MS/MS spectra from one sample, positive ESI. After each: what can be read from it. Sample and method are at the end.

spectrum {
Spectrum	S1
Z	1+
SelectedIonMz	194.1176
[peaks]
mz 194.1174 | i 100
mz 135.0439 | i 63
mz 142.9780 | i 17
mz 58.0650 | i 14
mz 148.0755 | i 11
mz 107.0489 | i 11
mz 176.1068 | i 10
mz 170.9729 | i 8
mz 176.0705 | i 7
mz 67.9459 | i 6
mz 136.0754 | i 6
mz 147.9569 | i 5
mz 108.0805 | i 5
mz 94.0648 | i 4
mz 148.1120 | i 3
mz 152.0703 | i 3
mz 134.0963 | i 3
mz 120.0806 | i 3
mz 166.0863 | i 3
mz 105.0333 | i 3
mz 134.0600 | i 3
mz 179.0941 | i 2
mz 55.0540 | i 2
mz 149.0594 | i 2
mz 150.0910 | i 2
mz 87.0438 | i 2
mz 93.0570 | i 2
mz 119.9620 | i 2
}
Ion formula C11H16NO2+; adduct and structure open. Retention time: 69 s.
Fragment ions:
  m/z 58.0650 C3H8N+
  m/z 94.0648 C6H8N+
  m/z 105.0333 C7H5O+ (C4H11NO lost)
  m/z 107.0489 C7H7O+ (C4H9NO lost)
  m/z 108.0805 C7H10N+ (C4H6O2 lost)
  m/z 120.0806 C8H10N+ (C3H6O2 lost)
  m/z 134.0963 C9H12N+ (C2H4O2 lost)
  m/z 135.0439 C8H7O2+ (C3H9N lost)
  m/z 136.0754 C8H10NO+ (C3H6O lost)
  m/z 148.0755 C9H10NO+ (C2H6O lost)
  m/z 148.1120 C10H14N+ (CH2O2 lost)
  m/z 152.0703 C8H10NO2+ (C3H6 lost)
  m/z 166.0863 C9H12NO2+ (C2H4 lost)
  m/z 176.1068 C11H14NO+ (H2O lost)
  m/z 194.1174 precursor

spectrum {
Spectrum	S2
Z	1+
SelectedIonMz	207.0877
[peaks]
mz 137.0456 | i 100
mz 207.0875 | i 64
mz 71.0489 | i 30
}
Likely formula C9H10N4O2 ([M+H]+, ion C9H11N4O2+). Retention time: 111 s.
Chance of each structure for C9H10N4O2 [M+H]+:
  CC(=O)CCn1cnc2c(=O)[nH]cnc21 (in silico) (0.13)
  CC(=O)CCn1cnc2nc[nH]c(=O)c21 (in silico) (0.07)
  9-(oxolan-2-yl)-1H-purin-6-one, O=c1[nH]cnc2c1ncn2C1CCCO1 (0.04)
  something else (0.76)
Fragment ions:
  m/z 71.0489 C4H7O+
  m/z 137.0456 C5H5N4O+ (C4H6O lost)
  m/z 207.0875 precursor

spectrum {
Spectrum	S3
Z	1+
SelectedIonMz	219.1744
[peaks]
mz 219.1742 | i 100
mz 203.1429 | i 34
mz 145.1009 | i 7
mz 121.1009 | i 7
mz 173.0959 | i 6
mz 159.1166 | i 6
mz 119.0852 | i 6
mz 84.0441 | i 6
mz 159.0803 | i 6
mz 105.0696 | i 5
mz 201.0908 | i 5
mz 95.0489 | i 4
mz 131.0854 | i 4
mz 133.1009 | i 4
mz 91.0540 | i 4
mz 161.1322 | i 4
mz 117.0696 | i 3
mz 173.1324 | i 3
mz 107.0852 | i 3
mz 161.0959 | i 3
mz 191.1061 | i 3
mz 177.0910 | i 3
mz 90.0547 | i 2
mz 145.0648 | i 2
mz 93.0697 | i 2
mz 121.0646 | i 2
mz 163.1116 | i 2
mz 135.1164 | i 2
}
Ion formula C15H23O+; adduct and structure open. Retention time: 58 s.
Fragment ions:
  m/z 91.0540 C7H7+
  m/z 93.0697 C7H9+
  m/z 95.0489 C6H7O+
  m/z 105.0696 C8H9+
  m/z 107.0852 C8H11+
  m/z 117.0696 C9H9+
  m/z 119.0852 C9H11+
  m/z 121.0646 C8H9O+ (C7H14 lost)
  m/z 121.1009 C9H13+ (C6H10O lost)
  m/z 131.0854 C10H11+ (C5H12O lost)
  m/z 133.1009 C10H13+ (C5H10O lost)
  m/z 135.1164 C10H15+ (C5H8O lost)
  m/z 145.1009 C11H13+ (C4H10O lost)
  m/z 159.1166 C12H15+ (C3H8O lost)
  m/z 161.0959 C11H13O+ (C4H10 lost)
  m/z 161.1322 C12H17+ (C3H6O lost)
  m/z 163.1116 C11H15O+ (C4H8 lost)
  m/z 173.1324 C13H17+ (C2H6O lost)
  m/z 203.1429 C14H19O+ (CH4 lost)
  m/z 219.1742 precursor

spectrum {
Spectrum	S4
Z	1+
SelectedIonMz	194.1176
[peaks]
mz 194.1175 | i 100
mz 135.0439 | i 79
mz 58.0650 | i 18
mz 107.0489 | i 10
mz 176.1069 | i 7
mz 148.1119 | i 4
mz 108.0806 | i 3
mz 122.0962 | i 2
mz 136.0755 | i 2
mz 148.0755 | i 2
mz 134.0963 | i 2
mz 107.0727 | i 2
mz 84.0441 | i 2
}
Likely formula C11H16NO2 ([M]+, ion C11H16NO2+). Retention time: 42 s.
Chance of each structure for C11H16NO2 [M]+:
  (4-carboxyphenyl)methyl-trimethylazanium, C[N+](C)(C)Cc1ccc(C(=O)O)cc1 (0.56)
  (3-carboxyphenyl)methyl-trimethylazanium, C[N+](C)(C)Cc1cccc(C(=O)O)c1 (0.06)
  something else (0.38)
Fragment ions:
  m/z 58.0650 C3H8N+
  m/z 107.0489 C7H7O+ (C4H9NO lost)
  m/z 108.0806 C7H10N+ (C4H6O2 lost)
  m/z 135.0439 C8H7O2+ (C3H9N lost)
  m/z 148.1119 C10H14N+ (CH2O2 lost)
  m/z 176.1069 C11H14NO+ (H2O lost)
  m/z 194.1175 precursor

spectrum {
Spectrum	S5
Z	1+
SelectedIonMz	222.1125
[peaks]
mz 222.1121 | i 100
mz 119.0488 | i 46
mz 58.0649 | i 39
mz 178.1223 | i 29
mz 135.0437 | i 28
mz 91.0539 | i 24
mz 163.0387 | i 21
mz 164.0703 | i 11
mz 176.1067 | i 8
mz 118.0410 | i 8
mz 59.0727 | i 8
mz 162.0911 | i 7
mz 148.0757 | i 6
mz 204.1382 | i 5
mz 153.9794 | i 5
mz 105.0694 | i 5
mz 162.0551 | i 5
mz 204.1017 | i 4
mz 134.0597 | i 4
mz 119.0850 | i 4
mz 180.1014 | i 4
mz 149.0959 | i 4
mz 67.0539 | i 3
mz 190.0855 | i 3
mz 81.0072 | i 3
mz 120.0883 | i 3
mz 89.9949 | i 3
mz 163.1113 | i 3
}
Ion formula C12H16NO3+; adduct and structure open. Retention time: 2 s.
Fragment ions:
  m/z 58.0649 C3H8N+
  m/z 67.0539 C5H7+
  m/z 91.0539 C7H7+
  m/z 105.0694 C8H9+
  m/z 118.0410 C8H6O+•
  m/z 119.0488 C8H7O+
  m/z 119.0850 C9H11+
  m/z 134.0597 C8H8NO+ (C4H8O2 lost)
  m/z 135.0437 C8H7O2+ (C4H9NO lost)
  m/z 148.0757 C9H10NO+ (C3H6O2 lost)
  m/z 149.0959 C10H13O+ (C2H3NO2 lost)
  m/z 162.0551 C9H8NO2+ (C3H8O lost)
  m/z 162.0911 C10H12NO+ (C2H4O2 lost)
  m/z 163.0387 C9H7O3+ (C3H9N lost)
  m/z 163.1113 C11H15O+ (CHNO2 lost)
  m/z 164.0703 C9H10NO2+ (C3H6O lost)
  m/z 176.1067 C11H14NO+ (CH2O2 lost)
  m/z 178.1223 C11H16NO+ (CO2 lost)
  m/z 180.1014 C10H14NO2+ (C2H2O lost)
  m/z 190.0855 C11H12NO2+ (CH4O lost)
  m/z 204.1017 C12H14NO2+ (H2O lost)
  m/z 222.1121 precursor

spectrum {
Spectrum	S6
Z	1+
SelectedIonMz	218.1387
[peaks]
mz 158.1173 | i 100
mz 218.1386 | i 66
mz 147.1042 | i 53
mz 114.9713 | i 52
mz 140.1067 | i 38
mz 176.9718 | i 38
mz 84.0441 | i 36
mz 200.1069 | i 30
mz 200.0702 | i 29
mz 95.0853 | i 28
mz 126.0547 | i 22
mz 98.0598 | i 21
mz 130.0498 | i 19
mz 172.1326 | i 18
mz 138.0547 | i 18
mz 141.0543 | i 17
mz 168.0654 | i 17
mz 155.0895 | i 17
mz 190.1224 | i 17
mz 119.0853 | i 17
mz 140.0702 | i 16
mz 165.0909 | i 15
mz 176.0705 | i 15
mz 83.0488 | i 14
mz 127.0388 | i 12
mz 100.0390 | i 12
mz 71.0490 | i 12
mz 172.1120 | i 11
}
Ion formula C10H20NO4+; adduct and structure open. Likely class: Carboxylic acids and derivatives. Retention time: 136 s.
Fragment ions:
  m/z 71.0490 C4H7O+
  m/z 83.0488 C5H7O+
  m/z 84.0441 C4H6NO+
  m/z 95.0853 C7H11+
  m/z 98.0598 C5H8NO+
  m/z 100.0390 C4H6NO2+
  m/z 119.0853 C9H11+ (CH9NO4 lost)
  m/z 130.0498 C5H8NO3+ (C5H12O lost)
  m/z 138.0547 C7H8NO2+ (C3H12O2 lost)
  m/z 140.0702 C7H10NO2+ (C3H10O2 lost)
  m/z 140.1067 C8H14NO+ (C2H6O3 lost)
  m/z 141.0543 C7H9O3+ (C3H11NO lost)
  m/z 147.1042 C10H13N+•
  m/z 158.1173 C8H16NO2+ (C2H4O2 lost)
  m/z 165.0909 C10H13O2+ (2 H2O + NH3 lost)
  m/z 172.1326 C9H18NO2+ (CH2O2 lost)
  m/z 218.1386 precursor

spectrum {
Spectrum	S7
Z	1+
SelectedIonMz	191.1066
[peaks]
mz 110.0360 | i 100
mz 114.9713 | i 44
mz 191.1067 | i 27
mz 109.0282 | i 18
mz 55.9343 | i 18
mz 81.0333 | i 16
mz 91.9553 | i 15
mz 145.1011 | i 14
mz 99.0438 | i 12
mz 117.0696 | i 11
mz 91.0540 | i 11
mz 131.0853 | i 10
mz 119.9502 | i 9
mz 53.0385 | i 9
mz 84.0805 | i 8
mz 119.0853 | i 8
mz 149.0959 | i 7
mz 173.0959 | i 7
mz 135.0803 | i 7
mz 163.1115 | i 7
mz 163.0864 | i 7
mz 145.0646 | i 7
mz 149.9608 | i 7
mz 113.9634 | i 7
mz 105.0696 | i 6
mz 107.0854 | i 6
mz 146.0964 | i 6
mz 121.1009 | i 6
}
Ion formula C12H15O2+; adduct and structure open. Retention time: 58 s.
Chance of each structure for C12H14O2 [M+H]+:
  Ligustilide, CCCC=C1OC(=O)C2=C1CCC=C2 (0.46)
  something else (0.54)
Fragment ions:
  m/z 53.0385 C4H5+
  m/z 81.0333 C5H5O+
  m/z 91.0540 C7H7+
  m/z 99.0438 C5H7O2+ (C7H8 lost)
  m/z 105.0696 C8H9+ (C4H6O2 lost)
  m/z 107.0854 C8H11+ (C4H4O2 lost)
  m/z 109.0282 C6H5O2+ (C6H10 lost)
  m/z 110.0360 C6H6O2+•
  m/z 117.0696 C9H9+ (C3H6O2 lost)
  m/z 119.0853 C9H11+ (C3H4O2 lost)
  m/z 121.1009 C9H13+ (C3H2O2 lost)
  m/z 131.0853 C10H11+ (C2H4O2 lost)
  m/z 135.0803 C9H11O+ (C3H4O lost)
  m/z 145.0646 C10H9O+ (C2H6O lost)
  m/z 145.1011 C11H13+ (CH2O2 lost)
  m/z 149.0959 C10H13O+ (C2H2O lost)
  m/z 163.1115 C11H15O+ (CO lost)
  m/z 173.0959 C12H13O+ (H2O lost)
  m/z 191.1067 precursor

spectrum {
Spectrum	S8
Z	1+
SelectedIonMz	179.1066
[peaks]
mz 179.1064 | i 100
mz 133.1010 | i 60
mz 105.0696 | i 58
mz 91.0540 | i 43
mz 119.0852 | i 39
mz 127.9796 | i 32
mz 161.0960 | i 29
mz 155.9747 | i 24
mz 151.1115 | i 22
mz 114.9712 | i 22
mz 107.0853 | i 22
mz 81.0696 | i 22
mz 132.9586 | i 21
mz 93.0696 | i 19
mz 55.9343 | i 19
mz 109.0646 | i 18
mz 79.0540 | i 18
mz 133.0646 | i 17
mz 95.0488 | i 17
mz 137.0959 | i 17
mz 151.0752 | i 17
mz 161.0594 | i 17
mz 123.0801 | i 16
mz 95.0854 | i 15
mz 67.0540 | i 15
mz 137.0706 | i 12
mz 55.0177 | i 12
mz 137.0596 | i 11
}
Ion formula C11H15O2+; adduct and structure open. Retention time: 23 s.
Fragment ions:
  m/z 55.0177 C3H3O+
  m/z 67.0540 C5H7+
  m/z 79.0540 C6H7+
  m/z 81.0696 C6H9+ (C5H6O2 lost)
  m/z 91.0540 C7H7+ (C4H8O2 lost)
  m/z 93.0696 C7H9+ (C4H6O2 lost)
  m/z 95.0488 C6H7O+ (C5H8O lost)
  m/z 95.0854 C7H11+ (C4H4O2 lost)
  m/z 105.0696 C8H9+ (C3H6O2 lost)
  m/z 107.0853 C8H11+ (C3H4O2 lost)
  m/z 109.0646 C7H9O+ (C4H6O lost)
  m/z 119.0852 C9H11+ (C2H4O2 lost)
  m/z 123.0801 C8H11O+ (C3H4O lost)
  m/z 133.0646 C9H9O+ (C2H6O lost)
  m/z 133.1010 C10H13+ (CH2O2 lost)
  m/z 137.0596 C8H9O2+ (C3H6 lost)
  m/z 137.0959 C9H13O+ (C2H2O lost)
  m/z 151.0752 C9H11O2+ (C2H4 lost)
  m/z 151.1115 C10H15O+ (CO lost)
  m/z 161.0960 C11H13O+ (H2O lost)
  m/z 179.1064 precursor

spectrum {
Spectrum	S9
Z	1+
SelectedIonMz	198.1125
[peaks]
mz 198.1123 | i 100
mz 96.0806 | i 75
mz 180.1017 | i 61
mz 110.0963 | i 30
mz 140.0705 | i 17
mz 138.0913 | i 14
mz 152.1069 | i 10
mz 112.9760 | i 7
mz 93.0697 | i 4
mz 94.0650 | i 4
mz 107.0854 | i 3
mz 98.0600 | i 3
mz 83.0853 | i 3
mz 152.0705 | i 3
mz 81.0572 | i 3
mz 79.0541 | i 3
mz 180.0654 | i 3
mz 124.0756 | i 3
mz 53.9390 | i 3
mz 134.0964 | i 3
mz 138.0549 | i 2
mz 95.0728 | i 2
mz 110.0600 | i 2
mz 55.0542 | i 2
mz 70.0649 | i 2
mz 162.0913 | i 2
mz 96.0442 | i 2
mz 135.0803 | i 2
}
Likely formula C10H15NO3 ([M+H]+, ion C10H16NO3+). Retention time: 113 s.
Fragment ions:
  m/z 83.0853 C6H11+
  m/z 93.0697 C7H9+
  m/z 94.0650 C6H8N+
  m/z 96.0806 C6H10N+
  m/z 98.0600 C5H8NO+
  m/z 107.0854 C8H11+ (C2H5NO3 lost)
  m/z 110.0963 C7H12N+ (C3H4O3 lost)
  m/z 138.0913 C8H12NO+ (C2H4O2 lost)
  m/z 140.0705 C7H10NO2+ (C3H6O lost)
  m/z 152.1069 C9H14NO+ (CH2O2 lost)
  m/z 180.1017 C10H14NO2+ (H2O lost)
  m/z 198.1123 precursor

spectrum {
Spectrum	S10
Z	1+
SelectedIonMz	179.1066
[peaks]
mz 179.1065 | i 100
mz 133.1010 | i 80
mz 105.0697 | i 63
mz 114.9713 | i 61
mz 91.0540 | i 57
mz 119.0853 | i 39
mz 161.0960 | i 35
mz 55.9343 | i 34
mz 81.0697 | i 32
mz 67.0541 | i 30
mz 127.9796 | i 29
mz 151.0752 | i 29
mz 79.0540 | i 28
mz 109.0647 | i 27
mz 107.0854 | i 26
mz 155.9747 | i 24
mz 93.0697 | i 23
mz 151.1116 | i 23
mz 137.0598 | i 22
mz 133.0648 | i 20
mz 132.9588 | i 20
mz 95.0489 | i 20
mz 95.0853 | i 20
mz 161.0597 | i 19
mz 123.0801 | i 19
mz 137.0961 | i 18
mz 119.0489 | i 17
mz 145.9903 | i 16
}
Ion formula C11H15O2+; adduct and structure open. Retention time: 53 s.
Fragment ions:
  m/z 67.0541 C5H7+
  m/z 79.0540 C6H7+
  m/z 81.0697 C6H9+ (C5H6O2 lost)
  m/z 91.0540 C7H7+ (C4H8O2 lost)
  m/z 93.0697 C7H9+ (C4H6O2 lost)
  m/z 95.0489 C6H7O+ (C5H8O lost)
  m/z 95.0853 C7H11+ (C4H4O2 lost)
  m/z 105.0697 C8H9+ (C3H6O2 lost)
  m/z 107.0854 C8H11+ (C3H4O2 lost)
  m/z 109.0647 C7H9O+ (C4H6O lost)
  m/z 119.0489 C8H7O+ (C3H8O lost)
  m/z 119.0853 C9H11+ (C2H4O2 lost)
  m/z 123.0801 C8H11O+ (C3H4O lost)
  m/z 133.0648 C9H9O+ (C2H6O lost)
  m/z 133.1010 C10H13+ (CH2O2 lost)
  m/z 137.0598 C8H9O2+ (C3H6 lost)
  m/z 137.0961 C9H13O+ (C2H2O lost)
  m/z 151.0752 C9H11O2+ (C2H4 lost)
  m/z 151.1116 C10H15O+ (CO lost)
  m/z 161.0960 C11H13O+ (H2O lost)
  m/z 179.1065 precursor

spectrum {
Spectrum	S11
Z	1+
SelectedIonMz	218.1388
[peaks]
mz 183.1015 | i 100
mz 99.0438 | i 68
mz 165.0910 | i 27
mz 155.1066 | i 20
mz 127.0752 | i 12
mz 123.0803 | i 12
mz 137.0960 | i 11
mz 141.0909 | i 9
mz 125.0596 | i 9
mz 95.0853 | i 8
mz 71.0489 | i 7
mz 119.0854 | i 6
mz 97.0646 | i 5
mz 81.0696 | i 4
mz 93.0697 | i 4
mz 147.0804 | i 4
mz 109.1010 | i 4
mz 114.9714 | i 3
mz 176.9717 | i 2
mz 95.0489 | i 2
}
Likely formula C10H16O4 ([M+NH4]+, ion C10H20NO4+). Retention time: 190 s.
Chance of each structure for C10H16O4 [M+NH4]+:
  6,9-dioxo-decanoic acid, CC(=O)CCC(=O)CCCCC(=O)O (0.44)
  something else (0.56)
Fragment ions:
  m/z 71.0489 C4H7O+
  m/z 81.0696 C6H9+
  m/z 93.0697 C7H9+
  m/z 95.0853 C7H11+
  m/z 97.0646 C6H9O+
  m/z 99.0438 C5H7O2+
  m/z 119.0854 C9H11+ (CH9NO4 lost)
  m/z 123.0803 C8H11O+ (C2H9NO3 lost)
  m/z 125.0596 C7H9O2+ (C3H11NO2 lost)
  m/z 127.0752 C7H11O2+ (C3H9NO2 lost)
  m/z 137.0960 C9H13O+ (CH7NO3 lost)
  m/z 141.0909 C8H13O2+ (C2H7NO2 lost)
  m/z 147.0804 C10H11O+ (H9NO3 lost)
  m/z 155.1066 C9H15O2+ (CH5NO2 lost)
  m/z 165.0910 C10H13O2+ (2 H2O + NH3 lost)
  m/z 183.1015 C10H15O3+ (H2O + NH3 lost)

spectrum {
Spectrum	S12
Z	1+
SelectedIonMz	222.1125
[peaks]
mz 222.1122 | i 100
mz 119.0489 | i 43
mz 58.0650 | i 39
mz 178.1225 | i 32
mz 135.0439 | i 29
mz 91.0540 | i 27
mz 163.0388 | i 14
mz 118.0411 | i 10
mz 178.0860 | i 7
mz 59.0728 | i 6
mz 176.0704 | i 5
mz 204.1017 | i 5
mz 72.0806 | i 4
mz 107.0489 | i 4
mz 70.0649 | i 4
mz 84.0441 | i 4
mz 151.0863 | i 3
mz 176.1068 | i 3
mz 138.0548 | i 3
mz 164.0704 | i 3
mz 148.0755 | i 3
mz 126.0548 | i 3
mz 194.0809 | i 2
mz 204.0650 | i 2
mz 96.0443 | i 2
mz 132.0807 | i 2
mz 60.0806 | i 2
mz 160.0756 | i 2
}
Ion formula C12H16NO3+; adduct and structure open. Retention time: 59 s.
Fragment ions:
  m/z 58.0650 C3H8N+
  m/z 60.0806 C3H10N+
  m/z 70.0649 C4H8N+
  m/z 72.0806 C4H10N+
  m/z 84.0441 C4H6NO+
  m/z 91.0540 C7H7+
  m/z 96.0443 C5H6NO+
  m/z 107.0489 C7H7O+
  m/z 118.0411 C8H6O+•
  m/z 119.0489 C8H7O+
  m/z 126.0548 C6H8NO2+ (C6H8O lost)
  m/z 132.0807 C9H10N+ (C3H6O3 lost)
  m/z 135.0439 C8H7O2+ (C4H9NO lost)
  m/z 138.0548 C7H8NO2+ (C5H8O lost)
  m/z 148.0755 C9H10NO+ (C3H6O2 lost)
  m/z 160.0756 C10H10NO+ (C2H6O2 lost)
  m/z 163.0388 C9H7O3+ (C3H9N lost)
  m/z 164.0704 C9H10NO2+ (C3H6O lost)
  m/z 176.0704 C10H10NO2+ (C2H6O lost)
  m/z 176.1068 C11H14NO+ (CH2O2 lost)
  m/z 178.0860 C10H12NO2+ (C2H4O lost)
  m/z 178.1225 C11H16NO+ (CO2 lost)
  m/z 194.0809 C10H12NO3+ (C2H4 lost)
  m/z 204.1017 C12H14NO2+ (H2O lost)
  m/z 222.1122 precursor

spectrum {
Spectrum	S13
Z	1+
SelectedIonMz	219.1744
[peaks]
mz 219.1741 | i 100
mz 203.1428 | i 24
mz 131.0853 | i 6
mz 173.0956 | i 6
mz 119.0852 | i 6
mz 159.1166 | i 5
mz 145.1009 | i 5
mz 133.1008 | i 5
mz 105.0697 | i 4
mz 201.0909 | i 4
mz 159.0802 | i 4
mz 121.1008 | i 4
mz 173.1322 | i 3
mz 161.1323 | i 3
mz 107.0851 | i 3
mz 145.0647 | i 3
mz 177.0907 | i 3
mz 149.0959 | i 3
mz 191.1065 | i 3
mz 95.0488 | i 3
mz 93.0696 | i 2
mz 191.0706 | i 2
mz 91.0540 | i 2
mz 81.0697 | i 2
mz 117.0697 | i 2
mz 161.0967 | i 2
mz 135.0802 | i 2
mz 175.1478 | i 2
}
Ion formula C15H23O+; adduct and structure open. Retention time: 3 s.
Fragment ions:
  m/z 81.0697 C6H9+
  m/z 91.0540 C7H7+
  m/z 93.0696 C7H9+
  m/z 95.0488 C6H7O+
  m/z 105.0697 C8H9+
  m/z 107.0851 C8H11+
  m/z 117.0697 C9H9+
  m/z 119.0852 C9H11+
  m/z 121.1008 C9H13+ (C6H10O lost)
  m/z 131.0853 C10H11+ (C5H12O lost)
  m/z 133.1008 C10H13+ (C5H10O lost)
  m/z 135.0802 C9H11O+ (C6H12 lost)
  m/z 145.1009 C11H13+ (C4H10O lost)
  m/z 149.0959 C10H13O+ (C5H10 lost)
  m/z 159.1166 C12H15+ (C3H8O lost)
  m/z 161.0967 C11H13O+ (C4H10 lost)
  m/z 161.1323 C12H17+ (C3H6O lost)
  m/z 173.1322 C13H17+ (C2H6O lost)
  m/z 175.1478 C13H19+ (C2H4O lost)
  m/z 203.1428 C14H19O+ (CH4 lost)
  m/z 219.1741 precursor

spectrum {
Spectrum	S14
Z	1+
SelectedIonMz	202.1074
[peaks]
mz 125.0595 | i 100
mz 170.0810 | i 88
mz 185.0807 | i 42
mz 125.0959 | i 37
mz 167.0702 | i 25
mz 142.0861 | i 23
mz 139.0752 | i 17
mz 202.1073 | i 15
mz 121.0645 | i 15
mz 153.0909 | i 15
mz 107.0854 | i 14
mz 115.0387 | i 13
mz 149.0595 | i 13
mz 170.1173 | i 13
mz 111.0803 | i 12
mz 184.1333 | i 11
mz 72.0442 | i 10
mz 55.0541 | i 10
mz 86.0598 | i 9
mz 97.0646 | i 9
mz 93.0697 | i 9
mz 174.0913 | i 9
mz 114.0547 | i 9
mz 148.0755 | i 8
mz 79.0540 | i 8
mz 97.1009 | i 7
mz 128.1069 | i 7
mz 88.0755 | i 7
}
Ion formula C9H16NO4+; adduct and structure open. Retention time: 171 s.
Fragment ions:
  m/z 55.0541 C4H7+
  m/z 79.0540 C6H7+
  m/z 93.0697 C7H9+
  m/z 97.0646 C6H9O+
  m/z 97.1009 C7H13+
  m/z 107.0854 C8H11+ (CH5NO4 lost)
  m/z 111.0803 C7H11O+ (C2H5NO3 lost)
  m/z 115.0387 C5H7O3+ (C4H9NO lost)
  m/z 121.0645 C8H9O+ (CH7NO3 lost)
  m/z 125.0595 C7H9O2+ (C2H7NO2 lost)
  m/z 125.0959 C8H13O+ (CH3NO3 lost)
  m/z 139.0752 C8H11O2+ (CH5NO2 lost)
  m/z 149.0595 C9H9O2+ (2 H2O + NH3 lost)
  m/z 167.0702 C9H11O3+ (H2O + NH3 lost)
  m/z 170.0810 C8H12NO3+ (CH4O lost)
  m/z 185.0807 C9H13O4+ (NH3 lost)
  m/z 202.1073 precursor

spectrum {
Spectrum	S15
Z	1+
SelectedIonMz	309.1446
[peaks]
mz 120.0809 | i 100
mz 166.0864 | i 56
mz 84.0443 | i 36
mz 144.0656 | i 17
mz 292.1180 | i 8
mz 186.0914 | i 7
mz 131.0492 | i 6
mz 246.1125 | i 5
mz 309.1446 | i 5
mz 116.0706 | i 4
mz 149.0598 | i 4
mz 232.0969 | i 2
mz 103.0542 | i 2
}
Likely formula C15H20N2O5 ([M+H]+, ion C15H21N2O5+). Retention time: 192 s.
Chance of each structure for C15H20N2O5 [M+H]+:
  COC(=O)C(N)CCC(=O)NC(Cc1ccccc1)C(=O)O (in silico) (0.16)
  something else (0.84)
Fragment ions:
  m/z 84.0443 C4H6NO+
  m/z 120.0809 C8H10N+
  m/z 131.0492 C9H7O+
  m/z 144.0656 C6H10NO3+
  m/z 166.0864 C9H12NO2+
  m/z 186.0914 C12H12NO+
  m/z 246.1125 C14H16NO3+ (CH5NO2 lost)
  m/z 292.1180 C15H18NO5+ (NH3 lost)
  m/z 309.1446 precursor

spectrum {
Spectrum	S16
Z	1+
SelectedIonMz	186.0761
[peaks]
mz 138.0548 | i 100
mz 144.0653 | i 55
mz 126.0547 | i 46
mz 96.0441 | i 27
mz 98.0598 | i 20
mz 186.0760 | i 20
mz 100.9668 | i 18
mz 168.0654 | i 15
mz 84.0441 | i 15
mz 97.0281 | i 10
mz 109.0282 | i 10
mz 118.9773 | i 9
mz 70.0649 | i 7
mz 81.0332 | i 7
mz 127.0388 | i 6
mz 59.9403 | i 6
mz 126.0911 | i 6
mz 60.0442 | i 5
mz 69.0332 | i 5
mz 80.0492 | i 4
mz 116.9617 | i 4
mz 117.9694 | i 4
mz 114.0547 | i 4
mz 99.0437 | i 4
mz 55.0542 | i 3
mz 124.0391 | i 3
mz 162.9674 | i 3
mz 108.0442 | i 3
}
Ion formula C8H12NO4+; adduct and structure open. Retention time: 66 s.
Fragment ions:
  m/z 60.0442 C2H6NO+
  m/z 69.0332 C4H5O+
  m/z 70.0649 C4H8N+
  m/z 80.0492 C5H6N+
  m/z 81.0332 C5H5O+
  m/z 84.0441 C4H6NO+
  m/z 96.0441 C5H6NO+ (C3H6O3 lost)
  m/z 97.0281 C5H5O2+ (C3H7NO2 lost)
  m/z 98.0598 C5H8NO+ (C3H4O3 lost)
  m/z 109.0282 C6H5O2+ (C2H7NO2 lost)
  m/z 126.0547 C6H8NO2+ (C2H4O2 lost)
  m/z 127.0388 C6H7O3+ (C2H5NO lost)
  m/z 138.0548 C7H8NO2+ (CH4O2 lost)
  m/z 144.0653 C6H10NO3+ (C2H2O lost)
  m/z 168.0654 C8H10NO3+ (H2O lost)
  m/z 186.0760 precursor

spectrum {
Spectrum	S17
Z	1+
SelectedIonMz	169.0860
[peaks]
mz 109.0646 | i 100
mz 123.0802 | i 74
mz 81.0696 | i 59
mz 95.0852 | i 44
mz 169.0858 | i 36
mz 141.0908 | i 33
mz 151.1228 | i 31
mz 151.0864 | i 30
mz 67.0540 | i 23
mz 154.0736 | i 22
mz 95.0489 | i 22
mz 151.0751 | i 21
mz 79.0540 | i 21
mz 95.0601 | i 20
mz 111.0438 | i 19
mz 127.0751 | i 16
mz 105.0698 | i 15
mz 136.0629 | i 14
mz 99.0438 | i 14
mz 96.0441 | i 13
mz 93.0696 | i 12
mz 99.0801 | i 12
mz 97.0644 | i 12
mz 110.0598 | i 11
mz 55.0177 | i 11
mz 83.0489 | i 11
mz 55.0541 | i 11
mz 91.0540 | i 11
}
Ion formula C9H13O3+; adduct and structure open. Retention time: 151 s.
Fragment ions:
  m/z 55.0177 C3H3O+
  m/z 55.0541 C4H7+
  m/z 67.0540 C5H7+
  m/z 79.0540 C6H7+ (C3H6O3 lost)
  m/z 81.0696 C6H9+ (C3H4O3 lost)
  m/z 83.0489 C5H7O+ (C4H6O2 lost)
  m/z 91.0540 C7H7+ (C2H6O3 lost)
  m/z 93.0696 C7H9+ (C2H4O3 lost)
  m/z 95.0489 C6H7O+ (C3H6O2 lost)
  m/z 95.0852 C7H11+ (C2H2O3 lost)
  m/z 97.0644 C6H9O+ (C3H4O2 lost)
  m/z 99.0438 C5H7O2+ (C4H6O lost)
  m/z 99.0801 C6H11O+ (C3H2O2 lost)
  m/z 105.0698 C8H9+ (CH2O2 + H2O lost)
  m/z 109.0646 C7H9O+ (C2H4O2 lost)
  m/z 111.0438 C6H7O2+ (C3H6O lost)
  m/z 123.0802 C8H11O+ (CH2O2 lost)
  m/z 127.0751 C7H11O2+ (C2H2O lost)
  m/z 141.0908 C8H13O2+ (CO lost)
  m/z 151.0751 C9H11O2+ (H2O lost)
  m/z 169.0858 precursor

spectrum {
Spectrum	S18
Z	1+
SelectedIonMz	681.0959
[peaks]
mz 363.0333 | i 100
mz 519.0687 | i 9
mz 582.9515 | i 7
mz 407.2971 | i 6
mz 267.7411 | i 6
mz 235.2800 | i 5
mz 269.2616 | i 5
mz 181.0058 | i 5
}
Not annotated. Retention time: 49 s.

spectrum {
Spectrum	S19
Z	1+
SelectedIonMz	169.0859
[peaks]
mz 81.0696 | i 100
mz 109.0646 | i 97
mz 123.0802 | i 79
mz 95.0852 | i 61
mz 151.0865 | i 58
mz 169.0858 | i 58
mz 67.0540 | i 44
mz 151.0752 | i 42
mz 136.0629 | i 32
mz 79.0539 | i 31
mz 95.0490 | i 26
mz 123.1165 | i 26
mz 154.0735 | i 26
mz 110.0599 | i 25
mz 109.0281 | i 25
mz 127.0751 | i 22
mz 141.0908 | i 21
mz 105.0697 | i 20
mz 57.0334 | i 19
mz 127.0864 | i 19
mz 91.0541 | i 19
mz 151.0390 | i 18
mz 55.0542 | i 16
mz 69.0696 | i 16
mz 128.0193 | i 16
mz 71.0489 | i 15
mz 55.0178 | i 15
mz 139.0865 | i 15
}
Likely formula C9H12O3 ([M+H]+, ion C9H13O3+). Retention time: 19 s.
Chance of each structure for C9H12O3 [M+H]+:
  8-oxaspiro[4.5]decane-7,9-dione, O=C1CC2(CCCC2)CC(=O)O1 (0.04)
  9-oxo-3,6,7,8-tetrahydro-2H-oxonine-2-carbaldehyde, O=CC1CC=CCCCC(=O)O1 (0.03)
  Epoxyoxophorone, CC1(C)CC(=O)C2OC2(C)C1=O (0.03)
  something else (0.90)
Fragment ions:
  m/z 55.0178 C3H3O+
  m/z 55.0542 C4H7+
  m/z 57.0334 C3H5O+
  m/z 67.0540 C5H7+
  m/z 69.0696 C5H9+
  m/z 71.0489 C4H7O+ (C5H6O2 lost)
  m/z 79.0539 C6H7+ (C3H6O3 lost)
  m/z 81.0696 C6H9+ (C3H4O3 lost)
  m/z 91.0541 C7H7+ (C2H6O3 lost)
  m/z 95.0490 C6H7O+ (C3H6O2 lost)
  m/z 95.0852 C7H11+ (C2H2O3 lost)
  m/z 105.0697 C8H9+ (CH2O2 + H2O lost)
  m/z 109.0281 C6H5O2+ (C3H8O lost)
  m/z 109.0646 C7H9O+ (C2H4O2 lost)
  m/z 123.0802 C8H11O+ (CH2O2 lost)
  m/z 127.0751 C7H11O2+ (C2H2O lost)
  m/z 141.0908 C8H13O2+ (CO lost)
  m/z 151.0752 C9H11O2+ (H2O lost)
  m/z 169.0858 precursor

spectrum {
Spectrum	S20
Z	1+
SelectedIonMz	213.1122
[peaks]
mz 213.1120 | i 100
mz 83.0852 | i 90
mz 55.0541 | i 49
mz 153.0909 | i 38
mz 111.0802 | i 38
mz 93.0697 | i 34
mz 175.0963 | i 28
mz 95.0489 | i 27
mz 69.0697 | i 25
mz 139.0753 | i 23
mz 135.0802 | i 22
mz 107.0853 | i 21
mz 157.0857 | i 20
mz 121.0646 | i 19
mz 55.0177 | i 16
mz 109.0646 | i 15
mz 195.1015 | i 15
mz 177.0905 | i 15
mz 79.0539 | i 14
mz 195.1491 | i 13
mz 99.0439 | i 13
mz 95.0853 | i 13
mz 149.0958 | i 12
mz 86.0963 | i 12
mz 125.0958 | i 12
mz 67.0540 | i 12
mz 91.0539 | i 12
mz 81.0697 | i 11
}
Level 4: C11H17O4+. Retention time: 208 s.
Fragment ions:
  m/z 55.0177 C3H3O+
  m/z 55.0541 C4H7+
  m/z 67.0540 C5H7+
  m/z 69.0697 C5H9+
  m/z 79.0539 C6H7+
  m/z 81.0697 C6H9+
  m/z 83.0852 C6H11+
  m/z 91.0539 C7H7+
  m/z 93.0697 C7H9+
  m/z 95.0489 C6H7O+
  m/z 95.0853 C7H11+
  m/z 99.0439 C5H7O2+
  m/z 107.0853 C8H11+
  m/z 109.0646 C7H9O+
  m/z 111.0802 C7H11O+
  m/z 121.0646 C8H9O+ (C3H8O3 lost)
  m/z 125.0958 C8H13O+ (C3H4O3 lost)
  m/z 135.0802 C9H11O+ (C2H6O3 lost)
  m/z 139.0753 C8H11O2+ (C3H6O2 lost)
  m/z 149.0958 C10H13O+ (CH2O2 + H2O lost)
  m/z 153.0909 C9H13O2+ (C2H4O2 lost)
  m/z 157.0857 C8H13O3+ (C3H4O lost)
  m/z 175.0963 C8H15O4+ (C3H2 lost)
  m/z 177.0905 C11H13O2+ (2 H2O lost)
  m/z 195.1015 C11H15O3+ (H2O lost)
  m/z 213.1120 precursor

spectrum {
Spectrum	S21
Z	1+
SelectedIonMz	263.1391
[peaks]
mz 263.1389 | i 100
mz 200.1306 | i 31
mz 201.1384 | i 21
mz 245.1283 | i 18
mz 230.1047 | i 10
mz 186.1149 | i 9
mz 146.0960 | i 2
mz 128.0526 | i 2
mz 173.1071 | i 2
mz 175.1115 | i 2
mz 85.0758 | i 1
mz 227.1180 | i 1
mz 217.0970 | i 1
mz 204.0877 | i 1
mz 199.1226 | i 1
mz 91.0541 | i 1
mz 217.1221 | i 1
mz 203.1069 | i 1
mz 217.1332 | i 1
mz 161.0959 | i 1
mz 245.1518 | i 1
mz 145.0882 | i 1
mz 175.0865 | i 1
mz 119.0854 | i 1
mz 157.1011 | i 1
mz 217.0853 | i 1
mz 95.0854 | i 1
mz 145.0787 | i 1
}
Ion formula C14H19N2O3+; adduct and structure open. Retention time: 109 s.
Fragment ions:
  m/z 85.0758 C4H9N2+
  m/z 146.0960 C10H12N+
  m/z 173.1071 C11H13N2+ (C3H6O3 lost)
  m/z 175.1115 C12H15O+ (C2H4N2O2 lost)
  m/z 186.1149 C12H14N2+•
  m/z 200.1306 C13H16N2+•
  m/z 201.1384 C13H17N2+ (CH2O3 lost)
  m/z 227.1180 C14H15N2O+ (2 H2O lost)
  m/z 230.1047 C13H14N2O2+•
  m/z 245.1283 C14H17N2O2+ (H2O lost)
  m/z 263.1389 precursor

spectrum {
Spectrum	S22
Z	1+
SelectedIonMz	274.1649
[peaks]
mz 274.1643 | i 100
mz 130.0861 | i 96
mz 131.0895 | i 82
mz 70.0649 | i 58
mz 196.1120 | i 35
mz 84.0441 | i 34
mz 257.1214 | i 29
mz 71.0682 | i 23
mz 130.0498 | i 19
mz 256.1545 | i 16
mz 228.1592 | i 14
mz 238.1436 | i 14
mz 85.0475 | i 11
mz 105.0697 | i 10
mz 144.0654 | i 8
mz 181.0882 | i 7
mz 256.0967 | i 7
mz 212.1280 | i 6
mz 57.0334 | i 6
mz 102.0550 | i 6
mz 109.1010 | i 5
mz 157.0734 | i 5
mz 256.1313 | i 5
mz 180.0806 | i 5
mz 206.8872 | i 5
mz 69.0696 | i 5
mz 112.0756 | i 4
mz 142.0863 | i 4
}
Likely formula C13H23NO5 ([M+H]+, ion C13H24NO5+). Likely class: Carboxylic acids and derivatives. Retention time: 130 s.
Fragment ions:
  m/z 57.0334 C3H5O+
  m/z 69.0696 C5H9+
  m/z 70.0649 C4H8N+
  m/z 84.0441 C4H6NO+
  m/z 102.0550 C4H8NO2+
  m/z 105.0697 C8H9+
  m/z 109.1010 C8H13+
  m/z 112.0756 C6H10NO+
  m/z 130.0498 C5H8NO3+
  m/z 130.0861 C6H12NO2+
  m/z 142.0863 C7H12NO2+
  m/z 144.0654 C6H10NO3+
  m/z 212.1280 C11H18NO3+ (C2H6O2 lost)
  m/z 228.1592 C12H22NO3+ (CH2O2 lost)
  m/z 238.1436 C13H20NO3+ (2 H2O lost)
  m/z 256.1545 C13H22NO4+ (H2O lost)
  m/z 274.1643 precursor

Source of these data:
MS platform: Orbitrap Fusion Lumos
Study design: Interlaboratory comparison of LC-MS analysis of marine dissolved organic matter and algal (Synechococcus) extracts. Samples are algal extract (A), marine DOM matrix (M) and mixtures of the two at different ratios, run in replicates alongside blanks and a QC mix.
Run details: material: algal extract; method: positive mode, MS2, Orbitrap Fusion Lumos
Study: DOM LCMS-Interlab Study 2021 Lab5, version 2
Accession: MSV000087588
